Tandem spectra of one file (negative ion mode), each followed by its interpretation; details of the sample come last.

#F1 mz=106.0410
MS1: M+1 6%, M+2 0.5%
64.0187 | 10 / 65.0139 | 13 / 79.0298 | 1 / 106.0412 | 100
Ion C5H4N3-, likely [M-H]- of C5H5N3; structure open. (p = 0.98). Elutes at 16.5 min. Collision energy 40.
Peak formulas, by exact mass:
106.0412 C5H4N3- precursor
79.0298 C4H3N2- loss of HCN
65.0139 C3HN2- loss of C2H3N
64.0187 C4H2N- loss of CH2N2
Chance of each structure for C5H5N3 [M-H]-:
2-(1-aminoethylidene)propanedinitrile, CC(N)=C(C#N)C#N: 6%
CC(CC#N)=NC#N (in silico): 5%
none of these: 89%

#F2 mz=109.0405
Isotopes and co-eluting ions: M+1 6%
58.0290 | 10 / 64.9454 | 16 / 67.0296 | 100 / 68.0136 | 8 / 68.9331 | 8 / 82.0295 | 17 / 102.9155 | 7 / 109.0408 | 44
Ion C5H5N2O-, likely [M-H]- of C5H6N2O; structure open. (p = 0.96). Elutes at 16.6 min. Collision energy 40.
Peak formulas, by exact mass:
109.0408 C5H5N2O- precursor
82.0295 C4H4NO- loss of HCN
68.0136 C3H2NO- loss of C2H3N
67.0296 C3H3N2- loss of C2H2O
Chance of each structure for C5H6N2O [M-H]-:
N-[(Z)-2-cyanoethenyl]acetamide, CC(=O)NC=CC#N: 32%
N-(1-cyanoethenyl)acetamide, C=C(C#N)NC(C)=O: 12%
1-Acetylimidazole, CC(=O)n1ccnc1: 4%
none of these: 52%

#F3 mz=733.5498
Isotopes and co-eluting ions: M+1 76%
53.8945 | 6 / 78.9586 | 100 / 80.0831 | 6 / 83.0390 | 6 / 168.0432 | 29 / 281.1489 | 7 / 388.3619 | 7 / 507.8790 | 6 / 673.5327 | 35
[M+HCOO]- of SM 33:1;O2, C38H77N2O6P (rule-based lipid annotation). Elutes at 16.7 min. Collision energy 40.
Peak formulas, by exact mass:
168.0432 C4H11NO4P-
78.9586 O3P-

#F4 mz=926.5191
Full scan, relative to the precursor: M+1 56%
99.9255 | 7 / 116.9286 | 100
No confident match or formula. Elutes at 16.7 min. Collision energy 40.

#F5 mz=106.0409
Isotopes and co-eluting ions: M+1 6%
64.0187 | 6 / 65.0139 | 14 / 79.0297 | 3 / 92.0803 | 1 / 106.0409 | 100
Ion C5H4N3-, likely [M-H]- of C5H5N3; structure open. (p = 0.98). Elutes at 16.7 min. Collision energy 40.
Peak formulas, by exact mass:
106.0409 C5H4N3- precursor
79.0297 C4H3N2- loss of HCN
65.0139 C3HN2- loss of C2H3N
64.0187 C4H2N- loss of CH2N2
Chance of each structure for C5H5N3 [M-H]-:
2-(1-aminoethylidene)propanedinitrile, CC(N)=C(C#N)C#N: 6%
CC(CC#N)=NC#N (in silico): 5%
none of these: 89%

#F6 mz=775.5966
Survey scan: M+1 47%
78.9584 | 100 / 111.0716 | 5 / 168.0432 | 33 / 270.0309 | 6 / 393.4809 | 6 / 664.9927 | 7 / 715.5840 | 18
[M+HCOO]- of SM 36:1;O2, C41H83N2O6P. (p = 0.98). Elutes at 16.7 min. Collision energy 40.
Peak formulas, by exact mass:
168.0432 C4H11NO4P-
78.9584 O3P-

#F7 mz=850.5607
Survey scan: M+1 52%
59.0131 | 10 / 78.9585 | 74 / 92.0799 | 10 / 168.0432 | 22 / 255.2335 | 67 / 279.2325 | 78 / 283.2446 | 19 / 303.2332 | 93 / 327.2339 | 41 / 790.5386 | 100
Lipid: PC 38:6 (C46H80NO8P, [M+HCOO]-). Elutes at 16.9 min. Collision energy 40.
Peak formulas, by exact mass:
790.5386 C45H77NO8P- loss of C2H4O2
327.2339 C22H31O2-
303.2332 C20H31O2-
279.2325 C18H31O2-
255.2335 C16H31O2-
168.0432 C4H11NO4P-
78.9585 O3P-
59.0131 C2H3O2-

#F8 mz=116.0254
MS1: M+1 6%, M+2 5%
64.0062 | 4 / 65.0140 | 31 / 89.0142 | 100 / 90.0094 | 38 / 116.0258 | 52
Ion C6H2N3-, likely [M-H]- of C6H3N3; structure open. (p = 0.99). Elutes at 17.0 min. Collision energy 40.
Peak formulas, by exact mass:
116.0258 C6H2N3- precursor
90.0094 C4N3- loss of C2H2
Chance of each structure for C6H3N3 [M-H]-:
prop-1-ene-1,1,3-tricarbonitrile, N#CCC=C(C#N)C#N: 12%
1H-pyrrole-3,4-dicarbonitrile, N#Cc1c[nH]cc1C#N: 3%
1H-pyrrole-2,3-dicarbonitrile, N#Cc1cc[nH]c1C#N: 3%
none of these: 82%

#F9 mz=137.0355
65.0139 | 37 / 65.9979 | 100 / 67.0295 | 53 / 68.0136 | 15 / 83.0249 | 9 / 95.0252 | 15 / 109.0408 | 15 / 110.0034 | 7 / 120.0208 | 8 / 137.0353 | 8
Ion formula C6H5N2O2-; adduct and structure open. (p = 1.00). Elutes at 17.0 min. Collision energy 40.
Peak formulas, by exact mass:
137.0353 C6H5N2O2- precursor
109.0408 C5H5N2O- loss of CO
95.0252 C4H3N2O- loss of C2H2O
83.0249 C3H3N2O- loss of C3H2O
68.0136 C3H2NO- loss of C3H3NO
67.0295 C3H3N2- loss of C3H2O2
65.9979 C3NO- loss of C3H5NO
65.0139 C3HN2- loss of C3H4O2

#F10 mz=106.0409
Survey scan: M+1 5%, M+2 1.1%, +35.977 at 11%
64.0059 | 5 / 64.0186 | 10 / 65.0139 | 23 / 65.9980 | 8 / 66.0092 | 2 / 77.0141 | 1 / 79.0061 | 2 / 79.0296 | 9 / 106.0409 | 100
Ion C5H4N3-, likely [M-H]- of C5H5N3; structure open. (p = 0.97). Elutes at 17.0 min. Collision energy 40.
Peak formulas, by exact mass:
106.0409 C5H4N3- precursor
79.0296 C4H3N2- loss of HCN
77.0141 C4HN2- loss of CH3N
65.0139 C3HN2- loss of C2H3N
64.0186 C4H2N- loss of CH2N2
64.0059 C3N2-•

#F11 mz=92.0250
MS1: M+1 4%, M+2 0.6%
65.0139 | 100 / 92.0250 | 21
Ion C4H2N3-, likely [M-H]- of C4H3N3; structure open. (p = 0.97). Elutes at 17.1 min. Collision energy 40.
Peak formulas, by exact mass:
92.0250 C4H2N3- precursor
65.0139 C3HN2- loss of HCN

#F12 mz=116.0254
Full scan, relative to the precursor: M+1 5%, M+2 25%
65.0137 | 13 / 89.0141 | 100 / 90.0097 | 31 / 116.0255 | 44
Ion C6H2N3-, likely [M-H]- of C6H3N3; structure open. (p = 0.99). Elutes at 17.2 min. Collision energy 40.
Peak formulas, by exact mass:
116.0255 C6H2N3- precursor
90.0097 C4N3- loss of C2H2
Chance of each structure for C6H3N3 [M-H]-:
prop-1-ene-1,1,3-tricarbonitrile, N#CCC=C(C#N)C#N: 12%
1H-pyrrole-3,4-dicarbonitrile, N#Cc1c[nH]cc1C#N: 3%
1H-pyrrole-2,3-dicarbonitrile, N#Cc1cc[nH]c1C#N: 3%
none of these: 82%

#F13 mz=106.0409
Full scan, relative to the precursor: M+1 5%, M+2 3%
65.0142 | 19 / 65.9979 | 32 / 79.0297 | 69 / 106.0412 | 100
Ion C5H4N3-, likely [M-H]- of C5H5N3; structure open. (p = 0.91). Elutes at 17.2 min. Collision energy 40.
Peak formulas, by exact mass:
106.0412 C5H4N3- precursor
79.0297 C4H3N2- loss of HCN
65.0142 C3HN2- loss of C2H3N

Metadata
Organism: Canis lupus familiaris
Acquired on: Thermo Q Exactive Orbitrap
Material: serum
Run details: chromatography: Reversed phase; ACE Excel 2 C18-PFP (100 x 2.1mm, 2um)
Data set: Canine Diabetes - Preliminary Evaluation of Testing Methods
